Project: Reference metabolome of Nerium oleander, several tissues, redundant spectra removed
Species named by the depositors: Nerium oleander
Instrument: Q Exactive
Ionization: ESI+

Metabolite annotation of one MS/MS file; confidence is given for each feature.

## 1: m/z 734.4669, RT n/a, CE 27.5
- MID-SIZE PEAKS (10-40%): 57.0342 [C3H5O+], 67.0549 [C5H7+], 69.0703 [C5H9+], 71.0861 [C5H11+], 79.0547 [C6H7+], 85.0287 [C4H5O2+], 91.0543 [C7H7+], 95.0858 [C7H11+], 184.0726 [C9H12O4+•], 193.1221 [C12H17O2+]
- BIG PEAKS (40-100%): 57.0706 [C4H9+], 81.0339 [C5H5O+], 81.0704 [C6H9+], 83.0859 [C6H11+], 211.1322 [C12H19O3+], 285.1691 [C15H25O5+], 313.2727 [C19H37O3+], 523.3983 [C31H55O6+]
Call: The ion is C37H68NO13+. Estimated probability 0.96.

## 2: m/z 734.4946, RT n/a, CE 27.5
- SMALL PEAKS (0-10%): 60.0814 [C3H10N+], 71.0734, 98.9841 [H4O4P+]
- MID-SIZE PEAKS (10-40%): 124.9995 [C2H6O4P+], 734.4942 [C38H73NO10P+ (precursor)]
- BIG PEAKS (40-100%): 86.0967 [C5H12N+], 184.0727 [C5H15NO4P+]
Call: Likely formula C38H72NO10P ([M+H]+, ion C38H73NO10P+). Class: Glycerophospholipids. Estimated probability 0.91.

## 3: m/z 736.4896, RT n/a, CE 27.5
- SMALL PEAKS (0-10%): 69.0704 [C5H9+], 105.0701 [C8H9+], 109.1014 [C8H13+], 119.0859 [C9H11+], 121.1014 [C9H13+], 135.1160 [C10H15+]
- MID-SIZE PEAKS (10-40%): 55.0549 [C4H7+], 67.0549 [C5H7+], 79.0546 [C6H7+], 81.0701 [C6H9+], 91.0546 [C7H7+], 95.0855 [C7H11+], 107.0854 [C8H11+]
- BIG PEAKS (40-100%): 93.0699 [C7H9+], 595.4697
Call: [M+H]+ of PE 36:6, C41H70NO8P (rule-based lipid annotation). Sum composition; the individual chains are not resolved.

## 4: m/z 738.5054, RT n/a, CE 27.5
- SMALL PEAKS (0-10%): 105.0699 [C8H9+], 107.0857 [C8H11+], 119.0854 [C9H11+], 121.1010 [C9H13+]
- MID-SIZE PEAKS (10-40%): 55.0550 [C4H7+], 67.0548 [C5H7+], 69.0705 [C5H9+], 79.0546 [C6H7+], 91.0544 [C7H7+], 93.0701 [C7H9+], 95.0857 [C7H11+], 109.1010 [C8H13+]
- BIG PEAKS (40-100%): 81.0703 [C6H9+], 597.4852
Call: Level 3: PE 36:5 | C41H72NO8P | [M+H]+. Sum composition; the individual chains are not resolved.

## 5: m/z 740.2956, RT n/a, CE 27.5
- SMALL PEAKS (0-10%): 57.0342 [C3H5O+], 87.0443 [C4H7O2+], 117.0333 [C8H5O+], 127.0387 [C6H7O3+], 163.0601 [C6H11O5+], 237.1325 [C10H21O6+], 295.1013 [C11H19O9+], 355.1011 [C16H19O9+]
- MID-SIZE PEAKS (10-40%): 69.0340 [C4H5O+], 73.0289 [C3H5O2+], 85.0287 [C4H5O2+], 97.0285 [C5H5O2+], 115.0389 [C5H7O3+], 133.0491 [C5H9O4+], 135.0436 [C8H7O2+], 145.0281 [C9H5O2+], 145.0490 [C6H9O4+]
- BIG PEAKS (40-100%): 163.0384 [C9H7O3+]
Call: Ion formula probably C31H50NO19+. Estimated probability 0.59.
